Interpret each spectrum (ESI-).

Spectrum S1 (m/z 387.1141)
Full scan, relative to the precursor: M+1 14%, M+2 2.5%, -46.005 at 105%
strong (>30%): 341.1087 [C12H21O11-]
weak (<5%): 297.1193 [C11H21O9-]
Call: Composition C13H23O13-; not identified further. Confidence 0.94. RT = 20.7 min Energy setting: 35.

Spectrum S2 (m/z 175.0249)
strong (>30%): 115.0037 [C4H3O4-] 175.0249 [C6H7O6- (precursor)]
medium (5-30%): 80.8853 130.8759
weak (<5%): 52.0162 62.0411 62.0477 65.0894 70.0468 71.0633 80.0037 80.0055 83.9555 88.9062 88.9074 88.9106 91.9025 99.9613 114.9812 143.0074 143.0148 156.1629
Call: Composition C6H7O6-; not identified further. Confidence 0.97. RT = 17.9 min Energy setting: 35.

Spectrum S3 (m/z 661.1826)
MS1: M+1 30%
strong (>30%): 471.1358 [C17H27O15-] 513.1470 [C19H29O16-] 585.1689 [C22H33O18-] 629.1580 [C23H33O20-] 643.1753 [C24H35O20-]
medium (5-30%): 334.8618 409.2527 435.1147 [C17H23O13-] 453.1244 [C17H25O14-] 495.1328 502.2992 526.1877 552.5203 567.1575 [C22H31O17-] 581.6004 601.1608 [C22H33O19-] 613.8686 619.1718 [C22H35O20-]
weak (<5%): 315.7188 600.3118 608.1196 608.3903
Call: Ion formula probably C24H37O21-. Confidence 0.58. RT = 25.4 min Energy setting: 35.

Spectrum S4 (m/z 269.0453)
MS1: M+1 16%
strong (>30%): 223.0822 225.0556 [C14H9O3-] 269.0458 [C15H9O5- (precursor)]
medium (5-30%): 77.0976 88.9465 114.8500 123.0585 134.8893 134.9017 149.0245 [C8H5O3-] 152.9635 183.0452 [C12H7O2-] 186.9757 201.0558 211.0950 227.0351 [C13H7O4-] 250.8406 266.9031
weak (<5%): 134.0170 186.9359 201.0023 243.2643
Call: Composition C15H9O5-; not identified further. Confidence 0.99. RT = 5.4 min Energy setting: 35.

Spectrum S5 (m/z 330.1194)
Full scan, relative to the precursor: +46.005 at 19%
strong (>30%): 312.1088 [C14H18NO7-]
Call: Composition C14H20NO8-; not identified further. Confidence 0.95. RT = 22.3 min Energy setting: 35.

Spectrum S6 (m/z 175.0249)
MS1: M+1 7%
strong (>30%): 115.0036 [C4H3O4-] 175.0247 [C6H7O6- (precursor)]
medium (5-30%): 54.0482 62.0199 62.9367 70.0841 75.9469 77.8780 77.8792 82.0131 89.9662 100.8743 101.9911 111.9636 115.0586 115.0620 115.0640 121.0274 139.8357 164.8217 164.8252 170.1785
Call: Composition C6H7O6-; not identified further. Confidence 0.93. RT = 14.2 min Energy setting: 35.

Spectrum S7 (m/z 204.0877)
strong (>30%): 158.0822 [C7H12NO3-] 186.0771 [C8H12NO4-]
weak (<5%): 140.0720 144.0667 162.0775 168.0665
Call: Composition C8H14NO5-; not identified further. Confidence 0.96. RT = 22.7 min Energy setting: 35.

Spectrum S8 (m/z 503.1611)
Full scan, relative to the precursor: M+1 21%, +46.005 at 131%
strong (>30%): 341.1089 [C12H21O11-]
medium (5-30%): 179.0561 [C6H11O6-] 315.7380 319.1330 323.0980 [C12H19O10-] 480.4255
weak (<5%): 135.0908 135.0950 141.0093 153.0212 161.1842 161.2053 188.9369 293.2148 327.9990 328.0820 341.1507 405.8271 479.3344 480.3048 480.5164 496.7241
Call: C18H31O16-; most likely C18H32O16 as [M-H]-. No structure assigned. Confidence 0.94. RT = 20.6 min Energy setting: 35.
Possible structures for C18H32O16 [M-H]- (probability): Melezitose, OCC1OC(OC2C(O)C(CO)OC2(CO)OC2OC(CO)C(O)C(O)C2O)C(O)C(O)C1O: 24%; Inulotriose, O=C(COC1(COC2(CO)OC(CO)C(O)C2O)OC(CO)C(O)C1O)C(O)C(O)C(O)CO: 14%; O=CC(OC1OC(CO)C(O)C(O)C1O)C(OC1OC(CO)C(O)C(O)C1O)C(O)C(O)CO: 5%; maltotriulose, OCC1OC(OC2C(CO)OC(OC3C(CO)OC(O)(CO)C3O)C(O)C2O)C(O)C(O)C1O: 4%; umbelliferose, OCC1OC(OC2C(OC3(CO)OC(CO)C(O)C3O)OC(CO)C(O)C2O)C(O)C(O)C1O: 3%; not listed: 50%

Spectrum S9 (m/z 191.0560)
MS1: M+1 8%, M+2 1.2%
strong (>30%): 191.0559 [C7H11O6- (precursor)]
medium (5-30%): 173.0455 [C7H9O5-]
weak (<5%): 85.0294 [C4H5O2-] 93.0345 [C6H5O-] 127.0400 [C6H7O3-] 153.0187 155.0349 [C7H7O4-] 171.0299
Call: Composition C7H11O6-; not identified further. Confidence 1.00. RT = 13.7 min Energy setting: 35.

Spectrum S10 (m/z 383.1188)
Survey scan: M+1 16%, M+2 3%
strong (>30%): 191.0560 [C7H11O6-]
Call: Composition C14H23O12-; not identified further. Confidence 0.91. RT = 13.7 min Energy setting: 35.

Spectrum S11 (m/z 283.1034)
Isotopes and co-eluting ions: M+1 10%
strong (>30%): 237.0978 [C9H17O7-]
medium (5-30%): 268.0376
Call: Composition C10H19O9-; not identified further. Confidence 0.97. RT = 22.2 min Energy setting: 35.

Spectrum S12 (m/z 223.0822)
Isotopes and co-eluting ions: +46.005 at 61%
strong (>30%): 163.0612 [C6H11O5-]
medium (5-30%): 94.9180 206.8477
weak (<5%): 61.9045 62.9431 62.9624 70.0444 73.0088 73.0103 73.0146 73.0159 85.8687 87.9260 94.9208 105.0073 120.1196 163.0085 193.0386 206.8353 218.0756
Call: Composition C8H15O7-; not identified further. Confidence 0.91. RT = 8.7 min Energy setting: 35.

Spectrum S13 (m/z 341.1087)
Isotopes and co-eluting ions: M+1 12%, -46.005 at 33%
strong (>30%): 179.0563 [C6H11O6-] 295.1399
medium (5-30%): 92.9176 92.9225 105.9394 126.9783 143.0350 [C6H7O4-] 148.0102 148.0279 161.0456 [C6H9O5-] 161.0637 173.1671 173.2042 179.0240 202.9464 295.1043 [C11H19O9-] 295.1869 295.2287 320.1220 320.1634 323.0882 334.8195
Call: Composition C12H21O11-; not identified further. Confidence 0.99. RT = 22.9 min Energy setting: 35.

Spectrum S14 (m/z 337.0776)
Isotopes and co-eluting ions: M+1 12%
strong (>30%): 277.0563 [C10H13O9-]
medium (5-30%): 337.0778 [C12H17O11- (precursor)]
weak (<5%): 278.0599
Call: Composition C12H17O11-; not identified further. Confidence 0.99. RT = 14.1 min Energy setting: 35.

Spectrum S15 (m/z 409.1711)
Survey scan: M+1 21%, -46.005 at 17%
strong (>30%): 363.1662 [C16H27O9-]
medium (5-30%): 179.0561 [C6H11O6-]
weak (<5%): 315.7386
Call: Ion formula probably C17H29O11-. Confidence 0.76. RT = 24.5 min Energy setting: 35.

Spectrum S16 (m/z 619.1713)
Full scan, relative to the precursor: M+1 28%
strong (>30%): 429.1251 [C15H25O14-] 543.1578 [C20H31O17-] 587.1478 [C21H31O19-]
medium (5-30%): 411.1151 [C15H23O13-] 453.1254 [C17H25O14-] 471.1362 [C17H27O15-] 525.1480 [C20H29O16-] 601.1636 [C22H33O19-]
weak (<5%): 245.0661 317.0879 393.1034 569.1412 575.1816
Call: Formula C22H36O20 ([M-H]-), rings plus double bonds: 5. No structure assigned. RT = 14.2 min Energy setting: 35.

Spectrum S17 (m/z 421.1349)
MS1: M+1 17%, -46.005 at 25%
strong (>30%): 375.1298 [C16H23O10-]
weak (<5%): 119.9447 119.9577 135.9798 135.9939 139.0497 154.9388 159.1154 163.9822 164.0358 171.1373 197.8464 289.1445 300.9056 301.6891 301.7724 301.8696 308.0216 332.2861 332.3177 375.2022
Call: Composition C17H25O12-; not identified further. Confidence 0.91. RT = 23.9 min Energy setting: 35.

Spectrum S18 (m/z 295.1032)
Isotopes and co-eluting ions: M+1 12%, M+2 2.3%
strong (>30%): 133.0506 [C5H9O4-] 295.1034 [C11H19O9- (precursor)]
medium (5-30%): 115.0401 [C5H7O3-] 175.0612 [C7H11O5-] 187.0612 [C8H11O5-]
weak (<5%): 101.0244 119.0350 143.0350 161.0460 179.0560
Call: Composition C11H19O9-; not identified further. Confidence 0.99. RT = 21.6 min Energy setting: 35.

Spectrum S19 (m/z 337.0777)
strong (>30%): 277.0563 [C10H13O9-]
medium (5-30%): 113.9271 118.9312 134.1621 138.9825 143.9673 143.9742 143.9930 172.9030 221.0490 240.8033 240.8817 242.1712 334.9013
weak (<5%): 102.8512 240.8268 276.8893
Call: Composition C12H17O11-; not identified further. Likely class: Fatty Acyls. Confidence 0.98. RT = 21.2 min Energy setting: 35.

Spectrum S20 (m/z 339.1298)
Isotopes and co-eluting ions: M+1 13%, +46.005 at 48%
strong (>30%): 207.0874 [C8H15O6-] 279.1083 [C11H19O8-]
medium (5-30%): 161.0452 [C6H9O5-] 293.0880 [C11H17O9-] 293.1236 [C12H21O8-] 297.1186 [C11H21O9-] 334.8684
weak (<5%): 84.0066 89.0108 101.0582 176.1129 183.9879 214.1674 215.8738 243.1598 248.2403 262.7361 264.1496 277.1917 277.2097 277.2607 279.0640
Call: Composition C13H23O10-; not identified further. Confidence 0.96. RT = 25.2 min Energy setting: 35.

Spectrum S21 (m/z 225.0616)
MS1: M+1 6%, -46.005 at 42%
strong (>30%): 179.0561 [C6H11O6-]
weak (<5%): 84.0130 208.0743
Call: Composition C7H13O8-; not identified further. Confidence 0.91. RT = 17.6 min Energy setting: 35.

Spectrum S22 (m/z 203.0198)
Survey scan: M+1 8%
strong (>30%): 141.0192 [C6H5O4-] 203.0196 [C7H7O7- (precursor)]
medium (5-30%): 97.0294 [C5H5O2-] 159.0299 [C6H7O5-] 185.0091 [C7H5O6-]
weak (<5%): 69.0344 87.0087 131.9415
Call: C7H7O7-; most likely C7H8O7 as [M-H]-. No structure assigned. Confidence 0.98. RT = 14.5 min Energy setting: 35.

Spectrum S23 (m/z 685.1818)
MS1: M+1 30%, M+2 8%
strong (>30%): 521.1150 [C20H25O16-] 667.1741 [C26H35O20-]
medium (5-30%): 303.0723 [C12H15O9-] 321.0828 [C12H17O10-] 345.0834 [C14H17O10-] 539.1263 [C20H27O17-] 581.1368 [C22H29O18-] 625.1631 [C24H33O19-]
weak (<5%): 217.0354 363.0938 552.5255 581.6049 668.1800
Call: Best formula C26H38O21 as [M-H]-; not identified further. RT = 25.7 min Energy setting: 35.

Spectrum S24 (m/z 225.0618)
strong (>30%): 179.0561 [C6H11O6-]
medium (5-30%): 121.1233
weak (<5%): 67.0526 70.9913 79.1110 79.1135 83.1077 83.1136 86.9314 94.0687 94.0820 101.0936 105.9693 114.8765 121.1157 126.1046 126.1071 127.9933 179.0142 179.0288 217.8441 217.8743
Call: Composition C7H13O8-; not identified further. Confidence 0.93. RT = 11.9 min Energy setting: 35.

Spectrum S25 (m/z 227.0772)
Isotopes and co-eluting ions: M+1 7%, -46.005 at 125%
strong (>30%): 181.0716 [C6H13O6-]
weak (<5%): 95.9130 141.9637 164.0284 176.8616 208.0544
Call: Composition C7H15O8-; not identified further. Confidence 0.99. RT = 12.3 min Energy setting: 35.

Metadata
Listed for the study as a whole: Petroselinum crispum, blank sample
Mass spectrometer: LTQ-FT (Thermo Fisher Scientific)
Sample metadata: organism: Petroselinum crispum; cultivar: Paramount; treatment: greenhouse grown, 34S labeled; tissue: shoot
Study: LC-MS analysis of parsley
